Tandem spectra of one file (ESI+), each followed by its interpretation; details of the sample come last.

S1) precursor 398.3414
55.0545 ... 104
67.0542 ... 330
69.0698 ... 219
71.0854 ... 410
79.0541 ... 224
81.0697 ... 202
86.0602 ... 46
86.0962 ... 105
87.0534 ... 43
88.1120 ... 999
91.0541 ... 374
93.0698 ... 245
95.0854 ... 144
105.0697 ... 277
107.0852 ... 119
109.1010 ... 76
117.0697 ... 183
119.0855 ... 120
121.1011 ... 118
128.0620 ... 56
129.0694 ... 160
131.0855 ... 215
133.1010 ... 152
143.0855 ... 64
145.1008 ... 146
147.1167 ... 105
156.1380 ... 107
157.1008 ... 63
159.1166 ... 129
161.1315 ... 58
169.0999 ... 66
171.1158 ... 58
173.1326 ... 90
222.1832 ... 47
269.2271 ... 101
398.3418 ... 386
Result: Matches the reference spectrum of *NCCCCC with * = one 22:6 acyl chain: C27H43NO, ion [M+H]+. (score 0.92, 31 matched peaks). Eluted at 8.9 min.
Assigned peaks: 398.3418: C27H44NO+ (precursor); 173.1326: C13H17+; 159.1166: C12H15+; 157.1008: C12H13+; 156.1380: C9H18NO+; 147.1167: C11H15+; 145.1008: C11H13+; 143.0855: C11H11+; 133.1010: C10H13+; 131.0855: C10H11+; 129.0694: C10H9+; 121.1011: C9H13+; 119.0855: C9H11+; 117.0697: C9H9+; 109.1010: C8H13+; 107.0852: C8H11+; 105.0697: C8H9+; 95.0854: C7H11+; 93.0698: C7H9+; 91.0541: C7H7+; 88.1120: C5H14N+; 86.0962: C5H12N+; 86.0602: C4H8NO+; 81.0697: C6H9+; 79.0541: C6H7+; 71.0854: C5H11+; 69.0698: C5H9+; 67.0542: C5H7+; 55.0545: C4H7+

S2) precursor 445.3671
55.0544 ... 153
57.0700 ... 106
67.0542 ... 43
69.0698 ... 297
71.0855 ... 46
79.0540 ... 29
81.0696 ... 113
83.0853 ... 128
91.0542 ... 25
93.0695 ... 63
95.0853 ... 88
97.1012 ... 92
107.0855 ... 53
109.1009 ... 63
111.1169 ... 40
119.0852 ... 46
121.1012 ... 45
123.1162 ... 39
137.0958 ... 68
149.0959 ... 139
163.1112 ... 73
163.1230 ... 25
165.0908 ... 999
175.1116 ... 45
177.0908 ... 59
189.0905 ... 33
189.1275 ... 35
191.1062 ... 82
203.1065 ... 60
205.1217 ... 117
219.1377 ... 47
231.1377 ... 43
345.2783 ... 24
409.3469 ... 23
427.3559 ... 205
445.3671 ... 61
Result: Ion formula C29H49O3+; adduct and structure open. Likely class: Prenol lipids. Estimated probability 1.00. Eluted at 8.9 min.
Assigned peaks: 445.3671: C29H49O3+ (precursor); 427.3559: C29H47O2+; 231.1377: C15H19O2+; 219.1377: C14H19O2+; 205.1217: C13H17O2+; 203.1065: C13H15O2+; 191.1062: C12H15O2+; 177.0908: C11H13O2+; 175.1116: C12H15O+; 165.0908: C10H13O2+; 163.1112: C11H15O+; 149.0959: C10H13O+; 137.0958: C9H13O+; 121.1012: C9H13+; 119.0852: C9H11+; 111.1169: C8H15+; 109.1009: C8H13+; 107.0855: C8H11+; 97.1012: C7H13+; 95.0853: C7H11+; 93.0695: C7H9+; 83.0853: C6H11+; 81.0696: C6H9+; 71.0855: C5H11+; 69.0698: C5H9+; 67.0542: C5H7+; 57.0700: C4H9+; 55.0544: C4H7+

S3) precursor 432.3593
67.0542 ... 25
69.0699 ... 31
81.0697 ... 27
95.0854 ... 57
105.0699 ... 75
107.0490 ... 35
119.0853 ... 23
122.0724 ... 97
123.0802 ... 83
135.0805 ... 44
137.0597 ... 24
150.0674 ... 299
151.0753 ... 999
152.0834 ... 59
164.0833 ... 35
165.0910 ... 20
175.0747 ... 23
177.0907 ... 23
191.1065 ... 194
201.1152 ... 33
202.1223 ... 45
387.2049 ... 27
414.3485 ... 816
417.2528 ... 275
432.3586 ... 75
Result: Formula only (level 4): C26H45N3O2, [M+H]+. Eluted at 8.9 min.
Assigned peaks: 432.3586: C26H46N3O2+ (precursor); 414.3485: C26H44N3O+; 202.1223: C13H16NO+; 191.1065: C12H15O2+; 151.0753: C9H11O2+; 150.0674: C9H10O2+•; 135.0805: C9H11O+; 123.0802: C8H11O+; 105.0699: C8H9+; 95.0854: C7H11+

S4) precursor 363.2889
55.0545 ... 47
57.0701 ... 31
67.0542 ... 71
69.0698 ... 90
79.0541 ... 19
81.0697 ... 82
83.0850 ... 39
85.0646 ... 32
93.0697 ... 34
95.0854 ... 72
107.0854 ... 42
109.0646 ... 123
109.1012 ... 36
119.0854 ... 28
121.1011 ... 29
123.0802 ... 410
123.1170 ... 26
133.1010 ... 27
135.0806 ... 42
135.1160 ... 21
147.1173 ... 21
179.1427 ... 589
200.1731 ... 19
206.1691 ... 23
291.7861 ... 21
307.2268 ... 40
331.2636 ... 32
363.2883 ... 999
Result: Ion formula C23H39O3+; adduct and structure open. Likely class: Fatty Acyls. Estimated probability 1.00. Eluted at 8.9 min.
Assigned peaks: 363.2883: C23H39O3+ (precursor); 331.2636: C22H35O2+; 307.2268: C19H31O3+; 179.1427: C12H19O+; 135.0806: C9H11O+; 133.1010: C10H13+; 123.1170: C9H15+; 123.0802: C8H11O+; 121.1011: C9H13+; 119.0854: C9H11+; 109.1012: C8H13+; 109.0646: C7H9O+; 107.0854: C8H11+; 95.0854: C7H11+; 93.0697: C7H9+; 85.0646: C5H9O+; 83.0850: C6H11+; 81.0697: C6H9+; 69.0698: C5H9+; 67.0542: C5H7+; 57.0701: C4H9+; 55.0545: C4H7+

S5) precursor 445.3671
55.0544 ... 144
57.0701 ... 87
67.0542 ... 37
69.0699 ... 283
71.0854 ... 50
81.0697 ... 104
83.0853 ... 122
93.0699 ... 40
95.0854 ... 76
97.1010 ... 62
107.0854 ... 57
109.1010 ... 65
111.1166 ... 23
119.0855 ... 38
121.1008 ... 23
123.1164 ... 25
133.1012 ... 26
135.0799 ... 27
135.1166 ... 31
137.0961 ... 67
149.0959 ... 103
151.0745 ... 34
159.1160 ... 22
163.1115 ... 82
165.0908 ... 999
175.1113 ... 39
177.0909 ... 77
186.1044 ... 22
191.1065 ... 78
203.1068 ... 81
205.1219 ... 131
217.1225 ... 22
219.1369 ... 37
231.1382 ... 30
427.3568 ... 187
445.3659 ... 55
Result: Ion formula C29H49O3+; adduct and structure open. Likely class: Prenol lipids. Estimated probability 1.00. Eluted at 9.0 min.
Assigned peaks: 445.3659: C29H49O3+ (precursor); 427.3568: C29H47O2+; 205.1219: C13H17O2+; 203.1068: C13H15O2+; 191.1065: C12H15O2+; 177.0909: C11H13O2+; 165.0908: C10H13O2+; 163.1115: C11H15O+; 149.0959: C10H13O+; 137.0961: C9H13O+; 109.1010: C8H13+; 107.0854: C8H11+; 97.1010: C7H13+; 95.0854: C7H11+; 83.0853: C6H11+; 81.0697: C6H9+; 71.0854: C5H11+; 69.0699: C5H9+; 57.0701: C4H9+; 55.0544: C4H7+

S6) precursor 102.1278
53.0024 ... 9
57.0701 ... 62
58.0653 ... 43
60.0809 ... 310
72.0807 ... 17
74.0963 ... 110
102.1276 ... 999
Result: Ion formula C6H16N+; adduct and structure open. Likely class: Organonitrogen compounds. Estimated probability 1.00. Eluted at 9.0 min.
Assigned peaks: 102.1276: C6H16N+ (precursor); 74.0963: C4H12N+; 72.0807: C4H10N+; 60.0809: C3H10N+; 58.0653: C3H8N+; 57.0701: C4H9+

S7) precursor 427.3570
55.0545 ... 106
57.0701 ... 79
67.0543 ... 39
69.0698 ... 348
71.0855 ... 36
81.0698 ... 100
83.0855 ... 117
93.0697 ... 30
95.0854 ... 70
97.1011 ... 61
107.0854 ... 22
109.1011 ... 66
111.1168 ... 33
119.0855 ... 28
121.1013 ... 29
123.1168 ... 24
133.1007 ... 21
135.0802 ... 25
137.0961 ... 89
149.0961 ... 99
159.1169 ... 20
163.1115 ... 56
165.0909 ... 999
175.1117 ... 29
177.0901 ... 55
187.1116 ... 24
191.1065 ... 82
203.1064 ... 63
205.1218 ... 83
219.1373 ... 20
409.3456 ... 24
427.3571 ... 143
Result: Ion formula C29H47O2+; adduct and structure open. Likely class: Prenol lipids. Estimated probability 0.99. Eluted at 9.0 min.
Assigned peaks: 427.3571: C29H47O2+ (precursor); 205.1218: C13H17O2+; 203.1064: C13H15O2+; 191.1065: C12H15O2+; 165.0909: C10H13O2+; 163.1115: C11H15O+; 149.0961: C10H13O+; 137.0961: C9H13O+; 109.1011: C8H13+; 97.1011: C7H13+; 95.0854: C7H11+; 83.0855: C6H11+; 81.0698: C6H9+; 69.0698: C5H9+; 57.0701: C4H9+; 55.0545: C4H7+

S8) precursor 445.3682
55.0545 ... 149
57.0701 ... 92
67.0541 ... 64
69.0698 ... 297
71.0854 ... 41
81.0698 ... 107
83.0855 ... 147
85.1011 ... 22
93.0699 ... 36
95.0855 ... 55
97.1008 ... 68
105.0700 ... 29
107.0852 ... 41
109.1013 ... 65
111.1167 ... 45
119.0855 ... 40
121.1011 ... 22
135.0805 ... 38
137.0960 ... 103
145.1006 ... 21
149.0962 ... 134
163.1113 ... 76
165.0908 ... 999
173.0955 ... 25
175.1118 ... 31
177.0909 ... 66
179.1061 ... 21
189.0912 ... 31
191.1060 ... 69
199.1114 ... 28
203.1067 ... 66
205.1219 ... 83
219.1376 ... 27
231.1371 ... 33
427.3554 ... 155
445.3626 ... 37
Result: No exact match. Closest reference: alpha-TOCHOPHERYL ACETATE, CC(=O)Oc1c(C)c(C)c2c(c1C)CCC(C)(CCCC(C)CCCC(C)CCCC(C)C)O2 ([M+H]+ 473.3989), shifted by -28.0313 (-C2H4). That gives C29H48O3 ([M+H]+). Treat the relationship as a lead only. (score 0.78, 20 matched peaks). Eluted at 9.1 min.
Assigned peaks: 165.0908: C10H13O2+; 149.0962: C10H13O+; 137.0960: C9H13O+; 135.0805: C9H11O+; 121.1011: C9H13+; 119.0855: C9H11+; 109.1013: C8H13+; 107.0852: C8H11+; 105.0700: C8H9+; 97.1008: C7H13+; 95.0855: C7H11+; 93.0699: C7H9+; 85.1011: C6H13+; 83.0855: C6H11+; 81.0698: C6H9+; 71.0854: C5H11+; 69.0698: C5H9+; 67.0541: C5H7+; 57.0701: C4H9+; 55.0545: C4H7+

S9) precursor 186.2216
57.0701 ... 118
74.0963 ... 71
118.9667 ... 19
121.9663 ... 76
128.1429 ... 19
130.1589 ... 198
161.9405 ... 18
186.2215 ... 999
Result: Ion formula C12H28N+; adduct and structure open. Likely class: Organonitrogen compounds. Estimated probability 1.00. Eluted at 9.1 min.
Assigned peaks: 186.2215: C12H28N+ (precursor); 130.1589: C8H20N+; 128.1429: C8H18N+; 74.0963: C4H12N+; 57.0701: C4H9+

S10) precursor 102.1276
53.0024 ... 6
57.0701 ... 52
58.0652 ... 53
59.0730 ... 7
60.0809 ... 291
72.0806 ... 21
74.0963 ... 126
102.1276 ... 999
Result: Ion formula C6H16N+; adduct and structure open. Likely class: Organonitrogen compounds. Estimated probability 1.00. Eluted at 9.1 min.
Assigned peaks: 102.1276: C6H16N+ (precursor); 74.0963: C4H12N+; 72.0806: C4H10N+; 60.0809: C3H10N+; 58.0652: C3H8N+; 57.0701: C4H9+

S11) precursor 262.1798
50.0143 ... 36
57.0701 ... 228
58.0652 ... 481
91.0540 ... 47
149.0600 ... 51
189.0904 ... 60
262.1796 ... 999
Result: Ion formula C16H24NO2+; adduct and structure open. Estimated probability 1.00. Eluted at 9.1 min.
Assigned peaks: 262.1796: C16H24NO2+ (precursor); 189.0904: C12H13O2+; 149.0600: C9H9O2+; 91.0540: C7H7+; 58.0652: C3H8N+; 57.0701: C4H9+

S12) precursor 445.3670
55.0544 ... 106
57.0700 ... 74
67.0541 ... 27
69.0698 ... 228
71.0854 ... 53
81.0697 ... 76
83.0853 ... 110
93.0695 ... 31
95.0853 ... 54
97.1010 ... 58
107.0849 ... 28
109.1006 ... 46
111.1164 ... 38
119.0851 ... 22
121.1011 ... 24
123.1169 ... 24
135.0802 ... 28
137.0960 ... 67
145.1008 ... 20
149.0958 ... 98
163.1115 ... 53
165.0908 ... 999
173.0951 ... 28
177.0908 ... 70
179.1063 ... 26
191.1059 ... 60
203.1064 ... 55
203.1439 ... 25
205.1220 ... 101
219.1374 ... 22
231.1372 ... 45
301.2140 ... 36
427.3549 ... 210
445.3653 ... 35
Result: Ion formula C29H49O3+; adduct and structure open. Likely class: Prenol lipids. Estimated probability 1.00. Eluted at 9.1 min.
Assigned peaks: 445.3653: C29H49O3+ (precursor); 231.1372: C15H19O2+; 205.1220: C13H17O2+; 203.1064: C13H15O2+; 191.1059: C12H15O2+; 177.0908: C11H13O2+; 165.0908: C10H13O2+; 163.1115: C11H15O+; 149.0958: C10H13O+; 137.0960: C9H13O+; 109.1006: C8H13+; 97.1010: C7H13+; 95.0853: C7H11+; 83.0853: C6H11+; 81.0697: C6H9+; 71.0854: C5H11+; 69.0698: C5H9+; 57.0700: C4H9+; 55.0544: C4H7+

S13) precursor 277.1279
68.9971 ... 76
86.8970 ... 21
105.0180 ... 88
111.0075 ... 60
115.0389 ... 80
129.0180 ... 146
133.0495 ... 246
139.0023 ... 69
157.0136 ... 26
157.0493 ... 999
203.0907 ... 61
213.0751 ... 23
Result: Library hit: Triethyl citrate; C12H20O7; [M+H]+; CCOC(=O)CC(O)(CC(=O)OCC)C(=O)OCC. Compound class: Organic acids and derivatives > Carboxylic acids and derivatives. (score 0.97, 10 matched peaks). Eluted at 9.1 min.
Assigned peaks: 213.0751: C10H13O5+; 203.0907: C9H15O5+; 157.0493: C7H9O4+; 133.0495: C5H9O4+; 129.0180: C5H5O4+; 115.0389: C5H7O3+; 111.0075: C5H3O3+; 105.0180: C3H5O4+; 68.9971: C3HO2+

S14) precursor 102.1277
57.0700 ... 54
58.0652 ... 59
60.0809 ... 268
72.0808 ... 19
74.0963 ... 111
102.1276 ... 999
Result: Ion formula C6H16N+; adduct and structure open. Likely class: Organonitrogen compounds. Estimated probability 1.00. Eluted at 9.1 min.
Assigned peaks: 102.1276: C6H16N+ (precursor); 74.0963: C4H12N+; 72.0808: C4H10N+; 60.0809: C3H10N+; 58.0652: C3H8N+; 57.0700: C4H9+

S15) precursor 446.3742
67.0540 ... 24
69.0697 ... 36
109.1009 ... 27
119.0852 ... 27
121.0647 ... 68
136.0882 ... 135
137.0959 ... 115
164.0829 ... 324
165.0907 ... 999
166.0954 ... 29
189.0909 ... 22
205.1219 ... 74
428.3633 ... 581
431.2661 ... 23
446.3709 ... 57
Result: Ion C27H48N3O2+; neutral C27H47N3O2, RDBE 6; structure open. Eluted at 9.2 min.
Assigned peaks: 446.3709: C27H48N3O2+ (precursor); 428.3633: C27H46N3O+; 205.1219: C13H17O2+; 165.0907: C10H13O2+; 164.0829: C8H10N3O+; 137.0959: C9H13O+; 136.0882: C9H12O+•; 121.0647: C8H9O+

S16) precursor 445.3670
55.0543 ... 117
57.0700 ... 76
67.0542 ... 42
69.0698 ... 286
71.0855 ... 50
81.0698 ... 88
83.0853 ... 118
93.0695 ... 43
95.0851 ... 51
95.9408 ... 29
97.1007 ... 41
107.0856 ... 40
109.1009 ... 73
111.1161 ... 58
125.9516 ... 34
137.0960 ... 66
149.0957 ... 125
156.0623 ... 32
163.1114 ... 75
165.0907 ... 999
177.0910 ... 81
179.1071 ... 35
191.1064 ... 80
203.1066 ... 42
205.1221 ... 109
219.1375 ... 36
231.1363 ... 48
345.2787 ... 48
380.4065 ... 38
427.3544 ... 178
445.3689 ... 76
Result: Ion formula C29H49O3+; adduct and structure open. Likely class: Prenol lipids. Estimated probability 1.00. Eluted at 9.2 min.
Assigned peaks: 445.3689: C29H49O3+ (precursor); 345.2787: C23H37O2+; 205.1221: C13H17O2+; 203.1066: C13H15O2+; 191.1064: C12H15O2+; 177.0910: C11H13O2+; 165.0907: C10H13O2+; 163.1114: C11H15O+; 149.0957: C10H13O+; 137.0960: C9H13O+; 111.1161: C8H15+; 109.1009: C8H13+; 107.0856: C8H11+; 97.1007: C7H13+; 95.0851: C7H11+; 93.0695: C7H9+; 83.0853: C6H11+; 81.0698: C6H9+; 71.0855: C5H11+; 69.0698: C5H9+; 67.0542: C5H7+; 57.0700: C4H9+; 55.0543: C4H7+

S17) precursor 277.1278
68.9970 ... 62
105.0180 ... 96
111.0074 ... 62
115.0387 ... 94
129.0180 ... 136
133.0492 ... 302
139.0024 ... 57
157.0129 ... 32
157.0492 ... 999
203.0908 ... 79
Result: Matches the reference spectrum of Triethyl citrate. Formula C12H20O7, ion [M+H]+, structure CCOC(=O)CC(O)(CC(=O)OCC)C(=O)OCC. Belongs to Carboxylic acids and derivatives. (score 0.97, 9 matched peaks). Eluted at 9.2 min.
Assigned peaks: 203.0908: C9H15O5+; 157.0492: C7H9O4+; 133.0492: C5H9O4+; 129.0180: C5H5O4+; 115.0387: C5H7O3+; 111.0074: C5H3O3+; 105.0180: C3H5O4+; 68.9970: C3HO2+

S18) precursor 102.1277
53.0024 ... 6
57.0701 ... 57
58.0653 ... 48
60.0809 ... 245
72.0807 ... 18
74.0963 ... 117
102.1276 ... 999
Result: Ion formula C6H16N+; adduct and structure open. Likely class: Organonitrogen compounds. Estimated probability 1.00. Eluted at 9.2 min.
Assigned peaks: 102.1276: C6H16N+ (precursor); 74.0963: C4H12N+; 72.0807: C4H10N+; 60.0809: C3H10N+; 58.0653: C3H8N+; 57.0701: C4H9+

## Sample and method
Organism or sample type: Mus musculus
MS platform: Q Exactive
Strain: C57BL/6J
Method: Q Exactive
Material: feces
Data set: Hyperglycemic Gut Antibiotic Resilience
Keywords: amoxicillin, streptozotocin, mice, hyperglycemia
